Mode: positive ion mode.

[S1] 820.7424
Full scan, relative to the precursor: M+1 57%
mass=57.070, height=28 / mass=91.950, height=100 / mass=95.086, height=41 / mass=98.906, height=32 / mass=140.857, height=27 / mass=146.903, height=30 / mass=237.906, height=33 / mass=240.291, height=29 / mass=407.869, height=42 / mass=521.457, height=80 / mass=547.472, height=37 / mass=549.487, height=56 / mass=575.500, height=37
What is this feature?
triacylglycerol; TG 48:2; C51H94O6; [M+NH4]+. Eluted at 23.1 min. Energy setting: 27.5.

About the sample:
Organism: Mus musculus
Instrument: Thermo Q Exactive Orbitrap
Treatment: vehicle
Material: blood plasma
Medium: linoleic acid-enriched diet
This injection: sample source: Plasma; chromatography: Reversed phase; Thermo Acclaim C30 (150 x 2.1mm,3um)
Title: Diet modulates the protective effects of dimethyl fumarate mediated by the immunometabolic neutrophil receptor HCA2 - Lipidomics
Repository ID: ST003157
